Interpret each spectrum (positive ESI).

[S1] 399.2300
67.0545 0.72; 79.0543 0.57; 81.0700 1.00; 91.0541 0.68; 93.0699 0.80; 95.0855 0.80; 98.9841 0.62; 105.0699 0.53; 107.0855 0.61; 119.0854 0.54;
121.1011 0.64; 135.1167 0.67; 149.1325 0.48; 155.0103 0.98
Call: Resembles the [M+K]+ spectrum of 3Beta-Hydroxy-23,24-Bisnorchol-5-Enic Acid (CC(C(=O)O)C1CCC2C3CC=C4CC(O)CCC4(C)C3CCC12C, m/z 385.2140); the precursor differs by +CH2. Likely C23H36O3, observed as [M+K]+. The formula is firmer than the structure. Eluted at 223 s.
Peak assignments: 67.0545 C5H7+ | 79.0543 C6H7+ | 81.0700 C6H9+ | 91.0541 C7H7+ | 93.0699 C7H9+ | 95.0855 C7H11+ | 105.0699 C8H9+ | 107.0855 C8H11+ | 119.0854 C9H11+ | 121.1011 C9H13+ | 135.1167 C10H15+ | 149.1325 C11H17+

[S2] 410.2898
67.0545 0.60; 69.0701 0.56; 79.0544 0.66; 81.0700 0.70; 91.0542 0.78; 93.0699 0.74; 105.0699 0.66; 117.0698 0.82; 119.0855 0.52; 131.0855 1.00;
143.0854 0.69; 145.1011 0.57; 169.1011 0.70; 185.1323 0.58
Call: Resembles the [M+NH4]+ spectrum of Limaprost (CCCCC(C)CC(O)C=CC1C(O)CC(=O)C1CCCCC=CC(=O)O, m/z 398.2901); the precursor differs by +C. Formula C23H36O5, [M+NH4]+. The link is tentative. Eluted at 224 s.
Peak assignments: 67.0545 C5H7+ | 69.0701 C5H9+ | 79.0544 C6H7+ | 81.0700 C6H9+ | 91.0542 C7H7+ | 93.0699 C7H9+ | 105.0699 C8H9+ | 117.0698 C9H9+ | 119.0855 C9H11+ | 131.0855 C10H11+ | 143.0854 C11H11+ | 145.1011 C11H13+ | 169.1011 C13H13+

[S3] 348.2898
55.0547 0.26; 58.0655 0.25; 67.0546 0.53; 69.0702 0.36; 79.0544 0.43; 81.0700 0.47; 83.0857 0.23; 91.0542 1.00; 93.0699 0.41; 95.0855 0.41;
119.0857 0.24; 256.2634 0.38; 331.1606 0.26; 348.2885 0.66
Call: Ion formula C22H38NO2+; adduct and structure open. Confidence 0.97. Eluted at 219 s.
Peak assignments: 55.0547 C4H7+ | 67.0546 C5H7+ | 69.0702 C5H9+ | 79.0544 C6H7+ | 81.0700 C6H9+ | 83.0857 C6H11+ | 91.0542 C7H7+ | 93.0699 C7H9+ | 95.0855 C7H11+ | 119.0857 C9H11+ | 256.2634 C16H34NO+ | 348.2885 C22H38NO2+ (precursor)

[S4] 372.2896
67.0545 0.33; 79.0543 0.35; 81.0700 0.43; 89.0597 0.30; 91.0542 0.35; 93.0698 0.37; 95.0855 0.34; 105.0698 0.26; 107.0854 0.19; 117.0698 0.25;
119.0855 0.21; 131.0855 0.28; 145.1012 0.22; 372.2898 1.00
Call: Ion formula C24H38NO2+; adduct and structure open. Confidence 0.99. Eluted at 222 s.
Peak assignments: 67.0545 C5H7+ | 79.0543 C6H7+ | 81.0700 C6H9+ | 91.0542 C7H7+ | 93.0698 C7H9+ | 95.0855 C7H11+ | 105.0698 C8H9+ | 107.0854 C8H11+ | 117.0698 C9H9+ | 119.0855 C9H11+ | 131.0855 C10H11+ | 145.1012 C11H13+ | 372.2898 C24H38NO2+ (precursor)

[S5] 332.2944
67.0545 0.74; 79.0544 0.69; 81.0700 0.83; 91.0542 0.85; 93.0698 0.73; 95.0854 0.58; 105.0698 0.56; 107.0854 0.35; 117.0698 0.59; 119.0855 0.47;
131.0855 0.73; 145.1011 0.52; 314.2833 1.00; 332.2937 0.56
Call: Ion formula C22H38NO+; adduct and structure open. Confidence 0.99. Eluted at 216 s.
Peak assignments: 67.0545 C5H7+ | 79.0544 C6H7+ | 81.0700 C6H9+ | 91.0542 C7H7+ | 93.0698 C7H9+ | 95.0854 C7H11+ | 105.0698 C8H9+ | 107.0854 C8H11+ | 117.0698 C9H9+ | 119.0855 C9H11+ | 131.0855 C10H11+ | 145.1011 C11H13+ | 314.2833 C22H36N+ | 332.2937 C22H38NO+ (precursor)

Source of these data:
Source given for the study: environmental samples
MS platform: Q Exactive
Preparation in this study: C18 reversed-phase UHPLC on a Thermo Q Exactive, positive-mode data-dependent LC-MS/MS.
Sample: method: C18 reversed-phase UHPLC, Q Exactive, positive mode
Project: EMP 500 Metabolomics
MassIVE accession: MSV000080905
